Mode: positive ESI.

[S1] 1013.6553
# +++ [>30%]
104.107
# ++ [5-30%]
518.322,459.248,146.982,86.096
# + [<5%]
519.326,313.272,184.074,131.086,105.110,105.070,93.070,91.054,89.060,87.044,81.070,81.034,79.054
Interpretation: The ion is C48H100N2NaO14P2+. Estimated probability 0.99. Eluted at 6.2 min.
Assigned peaks: 81.034: C5H5O+; 86.096: C5H12N+; 104.107: C5H14NO+; 146.982: C2H5NaO4P+; 518.322: C24H50NNaO7P+

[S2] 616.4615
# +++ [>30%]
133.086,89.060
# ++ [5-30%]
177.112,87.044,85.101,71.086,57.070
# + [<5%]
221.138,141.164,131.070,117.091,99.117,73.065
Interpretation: Level 3: related to the [M+NH4]+ ion of Polidocanol, CCCCCCCCCCCCOCCOCCOCCOCCOCCOCCOCCOCCOCCO, with +O (+15.9949 Da). 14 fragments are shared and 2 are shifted. Likely C30H62O11, observed as [M+NH4]+. Most simply an extra oxygen (hydroxylated or oxidized form), position undetermined. The link is tentative. Eluted at 6.1 min.
Assigned peaks: 57.070: C4H9+; 71.086: C5H11+; 73.065: C4H9O+; 85.101: C6H13+; 87.044: C4H7O2+; 89.060: C4H9O2+; 99.117: C7H15+; 117.091: C6H13O2+; 131.070: C6H11O3+; 177.112: C8H17O4+; 221.138: C10H21O5+

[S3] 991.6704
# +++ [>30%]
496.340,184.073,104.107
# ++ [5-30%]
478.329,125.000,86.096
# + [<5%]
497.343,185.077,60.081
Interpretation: The ion is C48H101N2O14P2+. Class: Glycerophospholipids. Estimated probability 0.98. Eluted at 6.2 min.
Assigned peaks: 60.081: C3H10N+; 86.096: C5H12N+; 104.107: C5H14NO+; 125.000: C2H6O4P+; 184.073: C5H15NO4P+; 478.329: C24H49NO6P+; 496.340: C24H51NO7P+

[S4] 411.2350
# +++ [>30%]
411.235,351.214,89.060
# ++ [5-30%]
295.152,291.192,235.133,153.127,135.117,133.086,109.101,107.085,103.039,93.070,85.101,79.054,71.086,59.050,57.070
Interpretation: Likely formula C20H36O7 ([M+Na]+, ion C20H36NaO7+). Estimated probability 0.94. Eluted at 6.2 min.
Assigned peaks: 57.070: C4H9+; 59.050: C3H7O+; 71.086: C5H11+; 79.054: C6H7+; 85.101: C6H13+; 89.060: C4H9O2+; 93.070: C7H9+; 103.039: C4H7O3+; 107.085: C8H11+; 109.101: C8H13+; 135.117: C10H15+; 153.127: C10H17O+; 291.192: C16H28NaO3+; 295.152: C14H24NaO5+; 351.214: C18H32NaO5+ loss of C2H4O2; 411.235: C20H36NaO7+ precursor

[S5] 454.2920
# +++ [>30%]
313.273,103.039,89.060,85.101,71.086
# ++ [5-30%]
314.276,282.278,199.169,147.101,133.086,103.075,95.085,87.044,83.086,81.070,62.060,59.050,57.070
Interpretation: Level 3: LPE 16:0 | C21H44NO7P | [M+H]+. The spectrum gives chain length, not branching or attachment site. Eluted at 6.2 min.
Assigned peaks: 57.070: C4H9+; 59.050: C3H7O+; 62.060: C2H8NO+; 71.086: C5H11+; 81.070: C6H9+; 83.086: C6H11+; 85.101: C6H13+; 87.044: C4H7O2+; 89.060: C4H9O2+; 95.085: C7H11+; 103.039: C4H7O3+; 103.075: C5H11O2+; 147.101: C7H15O3+; 199.169: C12H23O2+; 282.278: C18H36NO+; 313.273: C19H37O3+

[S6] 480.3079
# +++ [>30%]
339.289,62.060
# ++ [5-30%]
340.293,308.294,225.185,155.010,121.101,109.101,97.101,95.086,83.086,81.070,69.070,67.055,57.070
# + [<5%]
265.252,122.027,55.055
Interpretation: Level 3: LPE 18:1 | C23H46NO7P | [M+H]+. The chain is known only by its carbons and double bonds. Eluted at 6.3 min.
Assigned peaks: 57.070: C4H9+; 62.060: C2H8NO+; 67.055: C5H7+; 69.070: C5H9+; 81.070: C6H9+; 83.086: C6H11+; 95.086: C7H11+; 97.101: C7H13+; 109.101: C8H13+; 121.101: C9H13+; 155.010: C3H8O5P+; 225.185: C14H25O2+; 265.252: C18H33O+; 308.294: C20H38NO+; 339.289: C21H39O3+

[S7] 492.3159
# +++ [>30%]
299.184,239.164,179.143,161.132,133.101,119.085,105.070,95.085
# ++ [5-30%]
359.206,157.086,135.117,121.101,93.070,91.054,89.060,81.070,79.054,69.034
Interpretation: Likely formula C24H42O9 ([M+NH4]+, ion C24H46NO9+). Estimated probability 0.96. Eluted at 6.3 min.
Assigned peaks: 69.034: C4H5O+; 79.054: C6H7+; 81.070: C6H9+; 89.060: C4H9O2+; 91.054: C7H7+; 93.070: C7H9+; 95.085: C7H11+; 105.070: C8H9+; 119.085: C9H11+; 121.101: C9H13+; 135.117: C10H15+; 157.086: C8H13O3+; 161.132: C12H17+; 179.143: C12H19O+; 239.164: C14H23O3+; 299.184: C16H27O5+; 359.206: C18H31O7+

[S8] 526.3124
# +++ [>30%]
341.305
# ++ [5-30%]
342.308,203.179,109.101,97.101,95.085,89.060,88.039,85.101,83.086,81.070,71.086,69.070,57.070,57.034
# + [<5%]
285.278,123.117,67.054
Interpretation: The ion is C24H49NO9P+. Estimated probability 1.00. Eluted at 6.3 min.
Assigned peaks: 57.034: C3H5O+; 57.070: C4H9+; 67.054: C5H7+; 69.070: C5H9+; 71.086: C5H11+; 81.070: C6H9+; 83.086: C6H11+; 85.101: C6H13+; 88.039: C3H6NO2+; 89.060: C4H9O2+; 95.085: C7H11+; 97.101: C7H13+; 109.101: C8H13+; 203.179: C15H23+; 341.305: C21H41O3+

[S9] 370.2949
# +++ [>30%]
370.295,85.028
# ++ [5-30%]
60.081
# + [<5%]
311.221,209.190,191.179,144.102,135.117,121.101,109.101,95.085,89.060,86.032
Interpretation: Lipid: CAR 14:1 (C21H39NO4, [M+H]+). Double-bond position and branching are not determined. Eluted at 6.1 min.
Assigned peaks: 60.081: C3H10N+; 85.028: C4H5O2+; 311.221: C18H31O4+ loss of C3H9N; 370.295: C21H40NO4+ precursor

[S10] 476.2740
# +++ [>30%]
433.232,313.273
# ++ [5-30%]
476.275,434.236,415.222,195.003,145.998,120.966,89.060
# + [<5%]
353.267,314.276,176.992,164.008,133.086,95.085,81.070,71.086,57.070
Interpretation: LPE 16:0, C21H44NO7P, [M+Na]+ (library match). Eluted at 6.1 min.
Assigned peaks: 57.070: C4H9+; 71.086: C5H11+; 81.070: C6H9+; 95.085: C7H11+; 145.998: C2H6NNaO3P+; 164.008: C2H8NNaO4P+; 176.992: C3H7NaO5P+; 195.003: C3H9NaO6P+; 313.273: C19H37O3+; 353.267: C19H38NaO4+; 415.222: C19H37NaO6P+ loss of C2H7NO; 433.232: C19H39NaO7P+ loss of C2H5N; 476.275: C21H44NNaO7P+ precursor

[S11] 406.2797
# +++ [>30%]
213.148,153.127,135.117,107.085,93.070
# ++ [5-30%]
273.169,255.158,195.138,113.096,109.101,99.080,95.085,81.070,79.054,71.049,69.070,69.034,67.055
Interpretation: Likely formula C20H36O7 ([M+NH4]+, ion C20H40NO7+). Estimated probability 0.99. Eluted at 6.2 min.
Assigned peaks: 67.055: C5H7+; 69.034: C4H5O+; 69.070: C5H9+; 71.049: C4H7O+; 79.054: C6H7+; 81.070: C6H9+; 93.070: C7H9+; 95.085: C7H11+; 99.080: C6H11O+; 107.085: C8H11+; 109.101: C8H13+; 113.096: C7H13O+; 135.117: C10H15+; 153.127: C10H17O+; 195.138: C12H19O2+; 213.148: C12H21O3+; 273.169: C14H25O5+

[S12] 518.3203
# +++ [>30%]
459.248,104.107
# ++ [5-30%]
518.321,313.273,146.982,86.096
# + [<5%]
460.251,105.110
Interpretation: Lipid LPC 16:0 (C24H50NO7P, [M+Na]+), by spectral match. The spectrum gives chain length, not branching or attachment site. Eluted at 6.2 min.
Assigned peaks: 86.096: C5H12N+; 104.107: C5H14NO+; 146.982: C2H5NaO4P+; 313.273: C19H37O3+; 459.248: C21H41NaO7P+ loss of C3H9N; 518.321: C24H50NNaO7P+ precursor

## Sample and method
Sample origin: Homo sapiens
Acquired on: Q Exactive
Study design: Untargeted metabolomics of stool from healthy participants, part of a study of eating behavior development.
Material: stool
Extract: ethanol-water (9:1)
Method: C18 RP-UHPLC, Q Exactive, positive mode
Clinical group: healthy
Data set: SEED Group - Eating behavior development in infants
